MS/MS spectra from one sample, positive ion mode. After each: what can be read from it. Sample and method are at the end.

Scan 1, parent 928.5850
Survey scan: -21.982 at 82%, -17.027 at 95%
strong (>30%): 651.533
medium (5-30%): 341.305 [C21H41O3+]
weak (<5%): 81.070 [C6H9+] 95.086 [C7H11+]
Assignment: [M+NH4]+ of PI 40:6, C49H83O13P (rule-based lipid annotation). RT = 543 s CE 25.

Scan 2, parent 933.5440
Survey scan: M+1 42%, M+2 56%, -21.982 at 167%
strong (>30%): 283.018 [C6H13NaO9P+] 673.515
medium (5-30%): 628.536 651.533 933.544 [C49H83NaO13P+ precursor]
Assignment: Lipid PI 40:6 (C49H83O13P, [M+Na]+); chains and positions are not fixed. Estimated probability 0.98. RT = 543 s CE 25.

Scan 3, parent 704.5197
strong (>30%): 184.073 [C5H15NO4P+]
medium (5-30%): 185.076
Assignment: Ion C38H75NO8P+, likely [M+H]+ of C38H74NO8P; structure open. Estimated probability 0.96. RT = 546 s CE 25.

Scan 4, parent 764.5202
strong (>30%): 184.073 [C5H15NO4P+]
medium (5-30%): 623.502
Assignment: The ion is C43H75NO8P+. Estimated probability 0.99. RT = 546 s CE 25.

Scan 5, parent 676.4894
strong (>30%): 184.073 [C5H15NO4P+]
medium (5-30%): 535.471 [C34H63O4+]
Assignment: The ion is C36H71NO8P+. Estimated probability 1.00. RT = 547 s CE 25.

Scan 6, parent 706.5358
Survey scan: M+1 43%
strong (>30%): 184.073 [C5H15NO4P+]
Assignment: Lipid PC 30:0 (C38H76NO8P, [M+H]+); chains and positions are not fixed. Estimated probability 0.93. RT = 551 s CE 25.

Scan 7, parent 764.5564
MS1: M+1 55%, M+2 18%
strong (>30%): 184.073 [C5H15NO4P+]
weak (<5%): 764.557 [C44H79NO7P+ precursor]
Assignment: Ion C44H79NO7P+, likely [M+H]+ of C44H78NO7P; structure open. Estimated probability 0.94. RT = 552 s CE 25.

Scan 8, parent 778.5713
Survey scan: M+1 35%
strong (>30%): 184.073 [C5H15NO4P+]
medium (5-30%): 778.573 [C45H81NO7P+ precursor]
Assignment: Tentative composition C45H81NO7P+. RT = 552 s CE 25.

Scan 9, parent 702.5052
strong (>30%): 184.073 [C5H15NO4P+]
medium (5-30%): 561.486 [C36H65O4+]
Assignment: The ion is C38H73NO8P+. Estimated probability 0.99. RT = 556 s CE 25.

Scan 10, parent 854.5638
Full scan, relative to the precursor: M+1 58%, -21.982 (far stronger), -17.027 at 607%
strong (>30%): 671.499 795.492 [C45H73NaO8P+] 854.564 [C48H82NNaO8P+ precursor]
medium (5-30%): 86.097 [C5H12N+] 146.981 [C2H5NaO4P+] 184.073 577.518 649.517
Assignment: Ion C48H82NNaO8P+, likely [M+Na]+ of C48H82NO8P; structure open. Estimated probability 0.92. RT = 557 s CE 25.

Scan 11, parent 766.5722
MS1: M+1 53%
strong (>30%): 184.073 [C5H15NO4P+]
weak (<5%): 766.572 [C44H81NO7P+ precursor]
Assignment: The ion is C44H81NO7P+. Estimated probability 1.00. RT = 559 s CE 25.

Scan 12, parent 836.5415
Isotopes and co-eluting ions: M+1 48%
strong (>30%): 651.533
medium (5-30%): 184.073 341.305 [C21H41O3+]
weak (<5%): 95.086 [C7H11+]
Assignment: PS 40:6, C46H78NO10P, [M+H]+; phosphatidylserine by its class-specific fragments. RT = 560 s CE 25.

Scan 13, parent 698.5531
strong (>30%): 264.268 [C18H34N+] 518.492 [C34H64NO2+]
medium (5-30%): 252.268 [C17H34N+] 272.258 [C16H34NO2+] 282.278 [C18H36NO+] 506.492 [C33H64NO2+] 520.508 [C34H66NO2+] 536.502 [C34H66NO3+] 698.557 [C40H76NO8+ precursor]
Assignment: Lipid: HexCer 18:1;O2/16:1 (C40H75NO8, [M+H]+). RT = 561 s CE 25.

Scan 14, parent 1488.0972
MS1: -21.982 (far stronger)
strong (>30%): 184.073 [C5H15NO4P+]
medium (5-30%): 86.097 [C5H12N+] 146.981 571.468 572.472 695.460 696.464 732.552 754.534 755.537 756.545 1488.093 [C82H157N2O16P2+ precursor]
weak (<5%): 198.088 [C6H17NO4P+] 573.475 697.466
Assignment: Tentative composition C82H157N2O16P2+. RT = 562 s CE 25.

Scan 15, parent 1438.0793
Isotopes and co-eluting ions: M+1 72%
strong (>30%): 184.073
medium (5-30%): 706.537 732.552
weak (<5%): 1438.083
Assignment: No confident match or formula. RT = 563 s CE 25.

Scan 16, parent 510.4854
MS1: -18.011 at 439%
strong (>30%): 236.237 [C16H30N+] 264.268 [C18H34N+]
medium (5-30%): 224.237 [C15H30N+] 252.268 [C17H34N+] 254.247 [C16H32NO+] 282.278 [C18H36NO+] 492.476
weak (<5%): 474.467 [C32H60NO+]
Assignment: Fragments are those of a ceramide. Mass fits Cer 32:1;O2, C32H63NO3, as [M+H]+. RT = 567 s CE 25.

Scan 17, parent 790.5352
strong (>30%): 184.073 [C5H15NO4P+]
weak (<5%): 86.097 [C5H12N+] 649.517
Assignment: Tentative composition C45H77NO8P+. RT = 575 s CE 25.

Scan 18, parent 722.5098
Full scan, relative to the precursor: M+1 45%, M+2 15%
strong (>30%): 184.073 [C5H15NO4P+] 359.257 [C23H35O3+]
medium (5-30%): 79.055 [C6H7+] 81.070 [C6H9+] 91.054 [C7H7+] 93.070 [C7H9+] 95.086 [C7H11+] 119.086 [C9H11+] 121.101 [C9H13+] 131.085 [C10H11+] 185.076 186.077 266.284 [C18H36N+] 364.260 [C18H39NO4P+]
weak (<5%): 105.070 [C8H9+] 107.086 [C8H11+] 117.070 [C9H9+] 129.054 [C6H9O3+] 133.101 [C10H13+] 145.101 [C11H13+] 201.163 [C15H21+]
Assignment: The ion is C41H73NO7P+. Estimated probability 1.00. RT = 575 s CE 25.

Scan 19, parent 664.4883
strong (>30%): 523.471 [C33H63O4+]
medium (5-30%): 95.086 [C7H11+] 211.205 [C14H27O+] 496.268
weak (<5%): 109.101 [C8H13+] 552.331
Assignment: phosphatidylethanolamine; PE 30:0; C35H70NO8P; [M+H]+. Only the total of carbons and double bonds is known. RT = 576 s CE 25.

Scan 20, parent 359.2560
strong (>30%): 79.055 [C6H7+] 81.070 [C6H9+] 91.054 [C7H7+] 93.070 [C7H9+] 95.086 [C7H11+] 105.070 [C8H9+] 107.086 [C8H11+] 117.070 [C9H9+] 119.085 [C9H11+] 121.101 [C9H13+] 129.054 [C6H9O3+] 131.085 [C10H11+] 359.257 [C23H35O3+ precursor]
medium (5-30%): 97.065 [C6H9O+] 109.101 [C8H13+] 129.070 [C10H9+] 133.101 [C10H13+] 135.117 [C10H15+] 143.086 [C11H11+] 145.101 [C11H13+] 147.116 [C11H15+] 157.101 [C12H13+] 159.116 [C12H15+] 161.132 [C12H17+] 171.116 [C13H15+] 173.132 [C13H17+] 185.132 [C14H17+] 201.163 [C15H21+]
Assignment: The ion is C23H35O3+. May be an in-source fragment. Estimated probability 1.00. RT = 577 s CE 25.

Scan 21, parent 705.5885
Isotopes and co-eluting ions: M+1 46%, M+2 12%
strong (>30%): 184.073 [C5H15NO4P+]
Assignment: The ion is C39H82N2O6P+. Estimated probability 1.00. RT = 580 s CE 25.

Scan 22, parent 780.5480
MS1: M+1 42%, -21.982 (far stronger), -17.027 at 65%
strong (>30%): 146.981 [C2H5NaO4P+] 184.073 597.484 721.476 [C39H71NaO8P+] 780.550 [C42H80NNaO8P+ precursor]
medium (5-30%): 86.097 [C5H12N+] 575.502
Assignment: The ion is C42H80NNaO8P+. Estimated probability 0.99. RT = 580 s CE 25.

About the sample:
Organism: Homo sapiens
Mass spectrometer: ABI Sciex 6600 TripleTOF
Run details: strain: PLC/PRF/5 (PLC) hepatocellular carcinoma cell line; material: Cultured cells; genotype: circLARP2 knockout; chromatography: HILIC; ACQUITY UPLC BEH Amide (100 x 2.1mm,1.7um)
Dataset: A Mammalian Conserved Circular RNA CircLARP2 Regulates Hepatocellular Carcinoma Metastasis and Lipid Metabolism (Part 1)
